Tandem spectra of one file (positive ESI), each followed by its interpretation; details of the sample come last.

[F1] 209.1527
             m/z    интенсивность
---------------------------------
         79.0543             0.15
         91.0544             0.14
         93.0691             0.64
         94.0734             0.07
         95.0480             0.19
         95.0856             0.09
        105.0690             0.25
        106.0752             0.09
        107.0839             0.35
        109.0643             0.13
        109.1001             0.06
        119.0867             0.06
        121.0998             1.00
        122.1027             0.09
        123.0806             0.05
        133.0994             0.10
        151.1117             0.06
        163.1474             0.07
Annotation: Composition C13H21O2+; not identified further. Retention 2.5 min.
Chance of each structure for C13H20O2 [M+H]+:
  CC(=O)C=CC12OC1(C)CCCC2(C)C (0.11)
  not listed (0.89)
Annotated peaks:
  163.1474 C12H19+ loss of CH2O2
  151.1117 C10H15O+ loss of C3H6O
  133.0994 C10H13+ loss of C3H8O2
  123.0806 C8H11O+ loss of C5H10O
  121.0998 C9H13+ loss of C4H8O2
  109.1001 C8H13+
  109.0643 C7H9O+
  107.0839 C8H11+
  105.0690 C8H9+
  95.0856 C7H11+
  95.0480 C6H7O+
  93.0691 C7H9+
  91.0544 C7H7+
  79.0543 C6H7+

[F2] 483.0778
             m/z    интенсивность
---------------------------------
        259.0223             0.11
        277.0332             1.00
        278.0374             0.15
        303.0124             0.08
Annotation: C20H19O14+; most likely C20H18O14 as [M+H]+. No structure assigned. Class: Tannins. Retention 1.0 min.
Annotated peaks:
  277.0332 C13H9O7+
  259.0223 C13H7O6+

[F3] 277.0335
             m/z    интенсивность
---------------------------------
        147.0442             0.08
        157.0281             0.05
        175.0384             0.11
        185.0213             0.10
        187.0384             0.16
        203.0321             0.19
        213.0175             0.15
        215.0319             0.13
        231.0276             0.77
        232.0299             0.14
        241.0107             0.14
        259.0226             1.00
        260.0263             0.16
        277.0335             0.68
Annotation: Composition C13H9O7+; not identified further. Retention 0.3 min.
Annotated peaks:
  277.0335 C13H9O7+ (precursor)
  259.0226 C13H7O6+ loss of H2O
  231.0276 C12H7O5+ loss of CH2O2
  215.0319 C12H7O4+ loss of CH2O3
  203.0321 C11H7O4+ loss of C2H2O3
  187.0384 C11H7O3+ loss of C2H2O4
  175.0384 C10H7O3+
  147.0442 C9H7O2+

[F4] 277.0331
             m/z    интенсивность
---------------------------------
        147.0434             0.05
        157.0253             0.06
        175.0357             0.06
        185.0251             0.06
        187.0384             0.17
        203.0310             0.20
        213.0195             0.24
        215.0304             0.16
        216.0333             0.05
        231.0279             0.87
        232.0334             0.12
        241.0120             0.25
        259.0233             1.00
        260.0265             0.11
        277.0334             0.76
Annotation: C13H9O7+; most likely C13H8O7 as [M+H]+. No structure assigned. Retention 1.0 min.
Chance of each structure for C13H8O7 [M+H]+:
  urolithin M5, O=c1oc2c(O)c(O)ccc2c2c(O)c(O)c(O)cc12 (0.08)
  O=C(O)c1cc(O)c2c3c(c(O)cc(O)c13)COC2=O (in silico) (0.04)
  not listed (0.88)
Annotated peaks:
  277.0334 C13H9O7+ (precursor)
  259.0233 C13H7O6+ loss of H2O
  231.0279 C12H7O5+ loss of CH2O2
  187.0384 C11H7O3+ loss of C2H2O4
  147.0434 C9H7O2+

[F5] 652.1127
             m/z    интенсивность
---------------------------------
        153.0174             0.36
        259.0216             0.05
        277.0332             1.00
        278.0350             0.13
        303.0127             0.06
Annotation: C27H26NO18+; most likely C27H22O18 as [M+NH4]+. No structure assigned. Class: Tannins. Retention 0.8 min.
Annotated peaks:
  277.0332 C13H9O7+
  259.0216 C13H7O6+
  153.0174 C7H5O4+

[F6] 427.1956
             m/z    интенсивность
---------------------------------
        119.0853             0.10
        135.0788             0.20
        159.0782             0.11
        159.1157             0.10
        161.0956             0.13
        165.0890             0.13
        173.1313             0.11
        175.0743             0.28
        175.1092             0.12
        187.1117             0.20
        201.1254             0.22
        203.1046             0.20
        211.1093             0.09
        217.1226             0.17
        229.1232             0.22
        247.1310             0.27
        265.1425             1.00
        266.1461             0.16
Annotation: C21H31O9+; most likely C21H30O9 as [M+H]+. No structure assigned. Retention 1.6 min.
Annotated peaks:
  265.1425 C15H21O4+
  247.1310 C15H19O3+
  217.1226 C14H17O2+
  211.1093 C15H15O+
  203.1046 C13H15O2+
  201.1254 C14H17O+
  187.1117 C13H15O+
  175.0743 C11H11O2+
  173.1313 C13H17+
  165.0890 C10H13O2+
  161.0956 C11H13O+
  159.1157 C12H15+
  135.0788 C9H11O+
  119.0853 C9H11+

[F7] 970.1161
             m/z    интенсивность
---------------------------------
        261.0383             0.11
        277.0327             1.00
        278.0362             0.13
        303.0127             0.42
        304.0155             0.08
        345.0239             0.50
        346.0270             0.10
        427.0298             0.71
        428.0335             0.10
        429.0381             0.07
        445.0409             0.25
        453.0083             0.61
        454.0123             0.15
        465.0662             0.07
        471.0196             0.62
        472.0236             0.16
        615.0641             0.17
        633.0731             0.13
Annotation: Composition C41H32NO27+; not identified further. Class: Tannins. Retention 1.5 min.
Annotated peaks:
  345.0239 C16H9O9+
  277.0327 C13H9O7+
  261.0383 C13H9O6+

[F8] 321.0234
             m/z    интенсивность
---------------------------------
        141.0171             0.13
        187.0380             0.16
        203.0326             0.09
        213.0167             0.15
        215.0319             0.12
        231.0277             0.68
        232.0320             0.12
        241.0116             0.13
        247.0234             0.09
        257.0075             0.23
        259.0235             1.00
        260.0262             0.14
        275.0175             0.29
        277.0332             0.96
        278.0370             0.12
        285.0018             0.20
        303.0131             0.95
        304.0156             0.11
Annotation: Composition C14H9O9+; not identified further. Retention 0.3 min.
Annotated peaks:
  277.0332 C13H9O7+ loss of CO2
  275.0175 C13H7O7+ loss of CH2O2
  259.0235 C13H7O6+ loss of CH2O3
  247.0234 C12H7O6+ loss of C2H2O3
  231.0277 C12H7O5+ loss of C2H2O4
  215.0319 C12H7O4+
  203.0326 C11H7O4+
  187.0380 C11H7O3+
  141.0171 C6H5O4+

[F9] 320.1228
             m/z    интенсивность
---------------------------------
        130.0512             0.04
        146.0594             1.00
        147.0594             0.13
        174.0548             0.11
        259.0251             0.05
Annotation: C15H18N3O5+; most likely C15H17N3O5 as [M+H]+. No structure assigned. Retention 1.3 min.
Chance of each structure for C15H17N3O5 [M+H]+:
  NC(=O)CCC(NC(=O)CC1C(=O)Nc2ccccc21)C(=O)O (in silico) (0.15)
  not listed (0.85)
Annotated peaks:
  174.0548 C10H8NO2+
  146.0594 C9H8NO+

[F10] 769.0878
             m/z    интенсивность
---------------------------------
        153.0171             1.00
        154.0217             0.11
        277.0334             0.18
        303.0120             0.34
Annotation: Composition C34H25O21+; not identified further. Class: Tannins. Retention 2.0 min.
Annotated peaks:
  277.0334 C13H9O7+
  153.0171 C7H5O4+

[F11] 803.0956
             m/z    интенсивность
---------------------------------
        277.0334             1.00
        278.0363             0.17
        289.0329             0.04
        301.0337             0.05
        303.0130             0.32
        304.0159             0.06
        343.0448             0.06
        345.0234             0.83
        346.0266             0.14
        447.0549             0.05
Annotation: C34H27O23+; most likely C34H26O23 as [M+H]+. No structure assigned. Class: Tannins. Retention 0.5 min.
Annotated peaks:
  447.0549 C20H15O12+
  345.0234 C16H9O9+
  343.0448 C17H11O8+
  301.0337 C15H9O7+
  289.0329 C14H9O7+
  277.0334 C13H9O7+

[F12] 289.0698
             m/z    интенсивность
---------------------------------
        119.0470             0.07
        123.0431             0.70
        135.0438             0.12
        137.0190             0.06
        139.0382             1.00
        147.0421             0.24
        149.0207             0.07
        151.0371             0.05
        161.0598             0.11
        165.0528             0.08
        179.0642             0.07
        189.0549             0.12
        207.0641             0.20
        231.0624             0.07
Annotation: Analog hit: 3`,4,4`,5,7-Pentahydroxyflavan | Oc1cc(O)c2c(c1)OC(c1ccc(O)c(O)c1)CC2O | [M+H]+ | delta -2.0157 | -H2. That gives C15H12O6 ([M+H]+). Suggests two fewer hydrogens (one more ring or double bond). Treat the relationship as a lead only. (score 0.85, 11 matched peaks). Retention 1.7 min.
Annotated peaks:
  207.0641 C11H11O4+ loss of C4H2O2
  189.0549 C11H9O3+
  165.0528 C9H9O3+
  161.0598 C10H9O2+
  151.0371 C8H7O3+
  139.0382 C7H7O3+
  135.0438 C8H7O2+
  123.0431 C7H7O2+

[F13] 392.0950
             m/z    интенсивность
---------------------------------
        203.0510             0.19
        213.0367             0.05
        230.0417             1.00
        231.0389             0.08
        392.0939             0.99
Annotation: C16H19NNaO9+; most likely C16H19NO9 as [M+Na]+. No structure assigned. Retention 0.6 min.
Chance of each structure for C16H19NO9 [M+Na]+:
  O=C(O)CC1(OC2OC(CO)C(O)C(O)C2O)C(=O)Nc2ccccc21 (0.16)
  not listed (0.84)
Annotated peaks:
  392.0939 C16H19NNaO9+ (precursor)
  230.0417 C10H9NNaO4+
  203.0510 C6H12NaO6+

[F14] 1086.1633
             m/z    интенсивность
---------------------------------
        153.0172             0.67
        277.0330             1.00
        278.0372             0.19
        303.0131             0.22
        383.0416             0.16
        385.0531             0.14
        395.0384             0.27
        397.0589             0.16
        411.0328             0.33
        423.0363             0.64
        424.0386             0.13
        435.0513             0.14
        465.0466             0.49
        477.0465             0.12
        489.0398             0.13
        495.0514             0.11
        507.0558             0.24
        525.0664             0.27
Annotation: Composition C46H40NO30+; not identified further. Class: Tannins. Retention 2.3 min.
Annotated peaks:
  495.0514 C24H15O12+
  465.0466 C16H17O16+
  435.0513 C19H15O12+
  423.0363 C14H15O15+
  411.0328 C20H11O10+
  397.0589 C13H17O14+
  395.0384 C20H11O9+
  385.0531 C19H13O9+
  383.0416 C12H15O14+
  277.0330 C13H9O7+
  153.0172 C7H5O4+

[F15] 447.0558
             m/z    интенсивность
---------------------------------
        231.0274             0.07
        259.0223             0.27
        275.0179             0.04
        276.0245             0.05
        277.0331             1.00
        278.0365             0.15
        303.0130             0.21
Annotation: Composition C20H15O12+; not identified further. Retention 2.6 min.
Annotated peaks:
  277.0331 C13H9O7+
  275.0179 C13H7O7+
  259.0223 C13H7O6+
  231.0274 C12H7O5+

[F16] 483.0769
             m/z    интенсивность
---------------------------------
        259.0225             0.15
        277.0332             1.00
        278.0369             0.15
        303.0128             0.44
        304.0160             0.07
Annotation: C20H19O14+; most likely C20H18O14 as [M+H]+. No structure assigned. Retention 0.3 min.
Annotated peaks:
  277.0332 C13H9O7+
  259.0225 C13H7O6+

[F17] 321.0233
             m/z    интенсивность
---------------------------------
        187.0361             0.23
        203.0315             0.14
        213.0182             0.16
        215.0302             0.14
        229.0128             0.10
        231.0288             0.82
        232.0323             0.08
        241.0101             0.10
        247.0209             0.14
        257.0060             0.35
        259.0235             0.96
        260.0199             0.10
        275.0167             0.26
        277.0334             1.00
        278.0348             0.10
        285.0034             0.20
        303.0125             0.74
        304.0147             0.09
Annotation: Composition C14H9O9+; not identified further. Possibly formed in the source. Retention 2.6 min.
Annotated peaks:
  277.0334 C13H9O7+ loss of CO2
  275.0167 C13H7O7+ loss of CH2O2
  259.0235 C13H7O6+ loss of CH2O3
  247.0209 C12H7O6+ loss of C2H2O3
  231.0288 C12H7O5+ loss of C2H2O4
  203.0315 C11H7O4+

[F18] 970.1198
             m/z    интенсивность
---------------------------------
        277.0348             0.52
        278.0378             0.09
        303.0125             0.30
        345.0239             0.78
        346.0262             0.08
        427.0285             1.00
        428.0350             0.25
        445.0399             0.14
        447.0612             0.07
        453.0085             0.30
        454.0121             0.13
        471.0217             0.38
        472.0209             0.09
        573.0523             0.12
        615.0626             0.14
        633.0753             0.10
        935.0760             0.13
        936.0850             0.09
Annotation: Composition C41H32NO27+; not identified further. Class: Tannins. Retention 0.9 min.
Annotated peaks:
  935.0760 C41H27O26+ loss of H2O + NH3
  471.0217 C14H15O18+
  445.0399 C20H13O12+
  427.0285 C20H11O11+
  345.0239 C16H9O9+

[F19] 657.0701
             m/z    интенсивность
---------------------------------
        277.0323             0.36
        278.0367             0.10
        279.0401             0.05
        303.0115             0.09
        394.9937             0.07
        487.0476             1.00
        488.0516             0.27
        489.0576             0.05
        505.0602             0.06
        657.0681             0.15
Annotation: C27H22NaO18+; most likely C27H22O18 as [M+Na]+. No structure assigned. Class: Tannins. Retention 2.6 min.
Chance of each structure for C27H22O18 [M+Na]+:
  Corilagin, O=C(OC1OC2COC(=O)c3cc(O)c(O)c(O)c3-c3c(cc(O)c(O)c3O)C(=O)OC(C2O)C1O)c1cc(O)c(O)c(O)c1 (0.11)
  O=C(OC(C(=O)CO)C1OC(=O)c2cc(O)c(O)c(O)c2-c2c(cc(O)c(O)c2O)C(=O)OCC1O)c1cc(O)c(O)c(O)c1 (0.08)
  sanguiin h4, O=C(OC1OC(CO)C(O)C2OC(=O)c3cc(O)c(O)c(O)c3-c3c(cc(O)c(O)c3O)C(=O)OC12)c1cc(O)c(O)c(O)c1 (0.06)
  Strictinin, O=C(OC1OC2COC(=O)c3cc(O)c(O)c(O)c3-c3c(cc(O)c(O)c3O)C(=O)OC2C(O)C1O)c1cc(O)c(O)c(O)c1 (0.04)
  Phyllanemblinin B, O=C(OC1OC(CO)C2OC(=O)c3cc(O)c(O)c(O)c3-c3c(cc(O)c(O)c3O)C(=O)OC1C2O)c1cc(O)c(O)c(O)c1 (0.04)
  not listed (0.67)
Annotated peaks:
  657.0681 C27H22NaO18+ (precursor)
  394.9937 C8H11O18+

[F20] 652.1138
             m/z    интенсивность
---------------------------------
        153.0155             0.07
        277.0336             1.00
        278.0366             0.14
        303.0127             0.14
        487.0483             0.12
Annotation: C27H22O18, seen as [M+NH4]+. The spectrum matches Corilagin, O=C(OC1OC2COC(=O)c3cc(O)c(O)c(O)c3-c3c(cc(O)c(O)c3O)C(=O)OC(C2O)C1O)c1cc(O)c(O)c(O)c1 (MSI level 2). Isomers are not excluded. Class: Phenylpropanoids and polyketides > Tannins. Retention 2.7 min.
Annotated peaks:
  277.0336 C13H9O7+

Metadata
Source given for the study: food metagenome
Instrument: maXis
Run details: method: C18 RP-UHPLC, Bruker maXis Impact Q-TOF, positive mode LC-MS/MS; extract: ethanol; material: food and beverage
Study: Global Foodomics dataset 3500
Repository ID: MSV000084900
